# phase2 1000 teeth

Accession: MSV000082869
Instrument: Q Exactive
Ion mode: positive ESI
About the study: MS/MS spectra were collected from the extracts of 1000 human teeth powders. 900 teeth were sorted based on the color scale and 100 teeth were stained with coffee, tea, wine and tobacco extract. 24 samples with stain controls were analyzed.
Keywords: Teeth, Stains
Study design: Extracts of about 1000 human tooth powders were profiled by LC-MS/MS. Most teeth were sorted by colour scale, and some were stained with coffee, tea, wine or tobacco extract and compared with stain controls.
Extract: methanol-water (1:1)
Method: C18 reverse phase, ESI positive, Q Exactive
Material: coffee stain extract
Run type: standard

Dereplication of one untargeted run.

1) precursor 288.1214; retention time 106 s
other peaks [up to 25%] | 81.033 [C5H5O+], 81.070 [C6H9+], 91.054 [C7H7+ (C9H11NO4 lost)], 130.065 [C9H8N+ (C7H10O4 lost)], 147.080 [C10H11O+ (C6H7NO3 lost)], 165.054 [C9H9O3+ (C7H9NO lost)], 175.075 [C11H11O2+ (C5H7NO2 lost)], 242.081 [C14H12NO3+ (C2H6O lost)], 242.117 [C15H16NO2+ (CH2O2 lost)], 270.111 [C16H16NO3+ (H2O lost)], 271.106
main peaks [over 25%] | 193.086 [C11H13O3+ (C5H5NO lost)], 288.122 [precursor]
Annotation?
Level 4: C16H17NO4 | [M+H]+.

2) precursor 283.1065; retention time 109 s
other peaks [up to 25%] | 96.044 [C5H6NO+ (C11H9NO2 lost)], 118.065 [C8H8N+ (C8H7NO3 lost)], 144.080 [C10H10N+ (C6H5NO3 lost)], 170.060 [C11H8NO+ (C5H7NO2 lost)], 283.108 [precursor]
main peaks [over 25%] | 146.060 [C9H8NO+ (C7H7NO2 lost)], 188.070 [C11H10NO2+ (C5H5NO lost)]
Which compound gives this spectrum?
The ion is C16H15N2O3+.
Structure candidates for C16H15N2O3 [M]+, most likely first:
- O=C(O)C(Cc1c[nH]c2ccccc12)[n+]1cccc(O)c1 (in silico), p=0.23
- none of these, p=0.77

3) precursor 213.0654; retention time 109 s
other peaks [up to 25%] | 81.033 [C5H5O+ (C7H4N2O lost)], 105.070
main peaks [over 25%] | 185.071 [C11H9N2O+ (CO lost)], 213.065 [precursor]
Identity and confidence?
C12H9N2O2+; most likely C12H8N2O2 as [M+H]+. No structure assigned.
Structure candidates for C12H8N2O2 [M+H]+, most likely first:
- 9H-pyrido[3,4-b]indole-3-carboxylic acid, O=C(O)c1cc2c(cn1)[nH]c1ccccc12, p=0.30
- 9H-Pyrido[3,4-b]indole-1-carboxylic acid, O=C(O)c1nccc2c1[nH]c1ccccc12, p=0.05
- none of these, p=0.65

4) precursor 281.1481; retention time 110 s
other peaks [up to 25%] | 86.096 [C5H12N+ (C9H9NO4 lost)], 88.039 [C3H6NO2+ (C11H15NO2 lost)], 90.055 [C3H8NO2+ (C11H13NO2 lost)], 112.112 [C7H14N+ (C7H7NO4 lost)], 158.117 [C8H16NO2+ (C6H5NO2 lost)], 221.080 [C12H13O4+ (C2H8N2 lost)], 222.084, 235.143 [C13H19N2O2+ (CH2O2 lost)]
main peaks [over 25%] | 96.044 [C5H6NO+ (C9H15NO3 lost)], 281.150 [precursor]
Identity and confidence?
C14H21N2O4+; most likely C14H20N2O4 as [M+H]+. No structure assigned. Class: Carboxylic acids and derivatives.
Structure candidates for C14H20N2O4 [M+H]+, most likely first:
- 4-methyl-2-(2-pyridin-3-yloxypropanoylamino)pentanoic acid, CC(C)CC(NC(=O)C(C)Oc1cccnc1)C(=O)O, p=0.42
- 3-methyl-2-(2-pyridin-3-yloxypropanoylamino)pentanoic acid, CCC(C)C(NC(=O)C(C)Oc1cccnc1)C(=O)O, p=0.31
- none of these, p=0.27

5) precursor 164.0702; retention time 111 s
other peaks [up to 25%] | 91.054 [C7H7+ (C2H3NO2 lost)], 94.065 [C6H8N+ (C3H2O2 lost)], 95.049 [C6H7O+ (C3H3NO lost)], 107.073 [C7H9N+•], 108.044 [C6H6NO+ (C3H4O lost)], 108.081 [C7H10N+ (C2O2 lost)], 118.037, 118.065 [C8H8N+ (CH2O2 lost)], 122.060 [C7H8NO+ (C2H2O lost)], 133.084, 136.047, 136.075 [C8H10NO+ (CO lost)], 146.031, 146.060 [C9H8NO+ (H2O lost)], 149.047
main peaks [over 25%] | 164.070 [precursor]
Identity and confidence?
The ion is C9H10NO2+.

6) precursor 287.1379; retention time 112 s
other peaks [up to 25%] | 208.099, 209.107 [C14H13N2+ (C2H6O3 lost)], 233.107 [C16H13N2+ (3 H2O lost)], 251.117 [C16H15N2O+ (2 H2O lost)]
main peaks [over 25%] | 269.128 [C16H17N2O2+ (H2O lost)], 287.138 [precursor]
Best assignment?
C16H19N2O3+; most likely C16H18N2O3 as [M+H]+. No structure assigned. Class: Harmala alkaloids.
Structure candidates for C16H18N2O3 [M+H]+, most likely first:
- OCC(O)C(O)CCc1nccc2c1[nH]c1ccccc12 (in silico), p=0.11
- none of these, p=0.89

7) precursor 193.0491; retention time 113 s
other peaks [up to 25%] | 91.054 [C7H7+ (C3H2O4 lost)], 98.060, 109.064 [C7H9O+ (C3O3 lost)], 126.055, 137.059 [C8H9O2+ (C2O2 lost)], 147.044 [C9H7O2+ (CH2O2 lost)], 147.091, 165.090, 165.102, 175.074, 175.086
main peaks [over 25%] | 165.054 [C9H9O3+ (CO lost)], 193.049 [precursor]
Best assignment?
The ion is C10H9O4+.

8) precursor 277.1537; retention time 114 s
other peaks [up to 25%] | 86.096 [C5H12N+ (C10H9NO3 lost)], 111.044, 114.091 [C6H12NO+ (C9H9NO2 lost)], 119.049 [C8H7O+ (C7H14N2O2 lost)], 121.064 [C8H9O+ (C7H12N2O2 lost)], 141.048, 160.050, 171.112 [C8H15N2O2+ (C7H6O lost)], 204.138 [C13H18NO+ (C2H3NO2 lost)], 232.132 [C14H18NO2+ (CH3NO lost)], 249.159 [C14H21N2O2+ (CO lost)]
main peaks [over 25%] | 107.049 [C7H7O+ (C8H14N2O2 lost)], 136.075 [C8H10NO+ (C7H11NO2 lost)], 277.153 [precursor]
Annotation?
Level 3: C15H20N2O3 | [M+H]+ | Cyclo(Tyr-Leu) or isomer | CC(C)CC1NC(=O)C(Cc2ccc(O)cc2)NC1=O. (Organic acids and derivatives / Carboxylic acids and derivatives)

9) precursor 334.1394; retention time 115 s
other peaks [up to 25%] | 84.044 [C4H6NO+], 166.086 [C9H12NO2+ (C7H8N2O3 lost)], 186.091 [C12H12NO+ (C4H8N2O4 lost)], 223.107 [C11H15N2O3+ (C5H5NO2 lost)], 259.107 [C14H15N2O3+ (C2H5NO2 lost)], 316.117
main peaks [over 25%] | 120.080 [C8H10N+], 231.112 [C13H15N2O2+ (C3H5NO3 lost)]
Which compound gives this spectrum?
The ion is C16H20N3O5+. Class: Polypeptides.

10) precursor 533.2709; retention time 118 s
other peaks [up to 25%] | 84.044 [C4H6NO+], 86.096 [C5H12N+], 129.066 [C5H9N2O2+], 212.103 [C9H14N3O3+], 249.159 [C14H21N2O2+], 375.166 [C18H23N4O5+ (C7H14N2O2 lost)]
main peaks [over 25%] | 136.075 [C8H10NO+], 240.097 [C10H14N3O4+], 403.160 [C19H23N4O6+ (C6H14N2O lost)]
Which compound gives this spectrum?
C25H37N6O7+; most likely C25H36N6O7 as [M+H]+. No structure assigned. Class: Polypeptides.

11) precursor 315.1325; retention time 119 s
other peaks [up to 25%] | 118.065 [C8H8N+ (C9H11NO4 lost)], 120.080 [C8H10N+ (C9H9NO4 lost)], 129.070 [C10H9+ (C7H10N2O4 lost)], 146.060 [C9H8NO+ (C8H11NO3 lost)], 174.091 [C11H12NO+ (C6H7NO3 lost)], 192.101 [C11H14NO2+ (C6H5NO2 lost)], 269.127 [C16H17N2O2+ (CH2O2 lost)], 279.112 [C17H15N2O2+ (2 H2O lost)]
main peaks [over 25%] | 96.044 [C5H6NO+], 146.096 [C10H12N+ (C7H7NO4 lost)], 315.133 [precursor]
What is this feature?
The ion is C17H19N2O4+. Class: Carboxylic acids and derivatives.
Structure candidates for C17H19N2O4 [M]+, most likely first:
- CC(C(=O)NC(Cc1ccccc1)C(=O)O)[n+]1cccc(O)c1 (in silico), p=0.22
- none of these, p=0.78

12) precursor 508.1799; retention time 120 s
other peaks [up to 25%] | 161.059 [C10H9O2+], 207.065 [C11H11O4+], 257.080 [C15H13O4+], 271.096 [C16H15O4+]
main peaks [over 25%] | 137.023 [C7H5O3+], 189.054 [C11H9O3+]
What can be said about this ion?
Formula only (level 4): C24H26O11, [M+NH4]+.
